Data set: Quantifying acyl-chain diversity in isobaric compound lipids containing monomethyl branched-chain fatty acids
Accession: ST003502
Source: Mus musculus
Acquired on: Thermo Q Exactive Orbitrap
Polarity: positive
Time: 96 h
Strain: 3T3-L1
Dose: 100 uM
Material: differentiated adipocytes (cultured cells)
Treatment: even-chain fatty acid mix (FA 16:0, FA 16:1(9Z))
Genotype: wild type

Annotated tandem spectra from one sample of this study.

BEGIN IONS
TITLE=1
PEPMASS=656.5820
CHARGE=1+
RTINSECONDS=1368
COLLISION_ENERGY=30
383.3155 100 C23H43O4+
369.2980 18 C22H41O4+
355.3191 12 C22H43O3+
355.2834 21 C21H39O4+
239.2351 13
109.1014 11 C8H13+
97.1009 16 C7H13+
95.0852 17 C7H11+
92.0078 16
85.1010 17 C6H13+
81.0700 10 C6H9+
71.0855 24 C5H11+
71.0490 10 C4H7O+
57.0699 29 C4H9+
END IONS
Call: Likely formula C39H74O6 ([M+NH4]+, ion C39H78NO6+). Likely class: Glycerolipids.

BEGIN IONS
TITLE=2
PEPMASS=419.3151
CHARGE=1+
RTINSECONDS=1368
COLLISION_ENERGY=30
149.0229 100 C8H5O3+
103.9276 8
99.1360 7
92.0085 11
85.1011 47 C6H13+
76.9702 8
71.0855 93 C5H11+
68.0293 7
57.0698 40 C4H9+
END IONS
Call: Ion formula C26H43O4+; adduct and structure open. Likely class: Benzene and substituted derivatives.

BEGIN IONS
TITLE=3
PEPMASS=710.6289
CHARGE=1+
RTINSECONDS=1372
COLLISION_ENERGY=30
521.4534 69 C33H61O4+
493.4221 46 C31H57O4+
465.3924 88 C29H53O4+
439.3764 100 C27H51O4+
155.1429 30 C10H19O+
109.1009 50 C8H13+
95.0852 84 C7H11+
85.1009 38 C6H13+
83.0854 33 C6H11+
81.0698 62 C6H9+
71.0854 64 C5H11+
69.0698 38 C5H9+
67.0542 32 C5H7+
57.0700 61 C4H9+
END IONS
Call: Level 3: TG 40:1 | C43H80O6 | [M+NH4]+.

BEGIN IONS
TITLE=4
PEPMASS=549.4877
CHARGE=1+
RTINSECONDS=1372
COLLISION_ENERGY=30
549.4850 100 C35H65O4+ (precursor)
135.1167 52 C10H15+
109.1009 52 C8H13+
97.1010 48 C7H13+
95.0853 96 C7H11+
92.0102 47
85.1007 41 C6H13+
83.0852 68 C6H11+
81.0698 92 C6H9+
71.0854 70 C5H11+
69.0698 64 C5H9+
67.0542 55 C5H7+
57.0701 67 C4H9+
55.0542 43 C4H7+
END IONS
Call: Ion formula C35H65O4+; adduct and structure open. Likely class: Glycerolipids.

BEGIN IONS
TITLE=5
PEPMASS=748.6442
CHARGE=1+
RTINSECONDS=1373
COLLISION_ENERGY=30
561.4836 58
547.4736 35
477.3936 100 C30H53O4+
463.3784 37 C29H51O4+
449.3600 32 C28H49O4+
135.1162 54 C10H15+
121.1010 59 C9H13+
97.1013 45 C7H13+
95.0853 48 C7H11+
92.0085 51
83.0852 52 C6H11+
81.0698 64 C6H9+
69.0699 60 C5H9+
67.0541 42 C5H7+
END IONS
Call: Level 3: TG 43:3 | C46H82O6 | [M+NH4]+.

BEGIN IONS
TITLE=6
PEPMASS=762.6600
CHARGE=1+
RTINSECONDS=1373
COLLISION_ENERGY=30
519.4380 100 C33H59O4+
491.4097 60 C31H55O4+
209.1893 19 C14H25O+
135.1164 29 C10H15+
121.1009 37 C9H13+
111.1165 12 C8H15+
109.1009 29 C8H13+
97.1009 20 C7H13+
95.0852 30 C7H11+
93.0698 14 C7H9+
83.0854 30 C6H11+
81.0698 28 C6H9+
69.0699 27 C5H9+
67.0541 23 C5H7+
END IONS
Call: Level 3: TG 44:3 | C47H84O6 | [M+NH4]+.

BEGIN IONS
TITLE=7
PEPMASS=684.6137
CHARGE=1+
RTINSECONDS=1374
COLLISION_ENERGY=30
495.4388 55 C31H59O4+
467.4098 45 C29H55O4+
439.3781 100 C27H51O4+
425.3613 22 C26H49O4+
411.3460 38 C25H47O4+
155.1432 25 C10H19O+
109.1011 36 C8H13+
95.0852 54 C7H11+
92.0073 20
85.1009 42 C6H13+
81.0699 37 C6H9+
71.0855 60 C5H11+
67.0544 14 C5H7+
57.0701 58 C4H9+
END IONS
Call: Ion formula C41H82NO6+; adduct and structure open. Likely class: Glycerolipids.

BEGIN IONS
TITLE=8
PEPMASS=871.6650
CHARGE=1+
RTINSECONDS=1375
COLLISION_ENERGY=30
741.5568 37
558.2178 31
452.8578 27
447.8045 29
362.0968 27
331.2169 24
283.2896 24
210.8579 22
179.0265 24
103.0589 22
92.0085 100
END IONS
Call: No annotation.

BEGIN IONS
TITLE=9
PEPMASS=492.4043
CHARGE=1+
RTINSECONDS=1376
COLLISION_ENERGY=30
102.1275 100
85.1009 4 C6H13+
END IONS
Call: Tentative composition C30H54NO4+.

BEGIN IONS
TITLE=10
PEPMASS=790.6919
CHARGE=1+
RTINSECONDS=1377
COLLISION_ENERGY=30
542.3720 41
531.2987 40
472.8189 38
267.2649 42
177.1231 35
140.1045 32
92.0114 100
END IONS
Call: Not annotated.

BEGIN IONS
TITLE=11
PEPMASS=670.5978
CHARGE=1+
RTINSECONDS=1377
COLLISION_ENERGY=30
565.5189 41 C36H69O4+
397.3290 100 C24H45O4+
383.3149 73 C23H43O4+
123.1168 11 C9H15+
109.1008 20 C8H13+
97.1008 15 C7H13+
95.0852 35 C7H11+
85.1010 28 C6H13+
85.0647 10 C5H9O+
83.0854 21 C6H11+
81.0698 21 C6H9+
71.0854 39 C5H11+
71.0491 46 C4H7O+
57.0700 48 C4H9+
END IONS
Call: Likely formula C40H76O6 ([M+NH4]+, ion C40H80NO6+). Likely class: Glycerolipids.

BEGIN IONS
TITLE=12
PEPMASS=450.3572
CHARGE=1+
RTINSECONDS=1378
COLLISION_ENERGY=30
149.0231 10 C8H5O3+
92.0098 5
60.0809 100 C3H10N+
END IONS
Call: Ion formula C27H48NO4+; adduct and structure open.
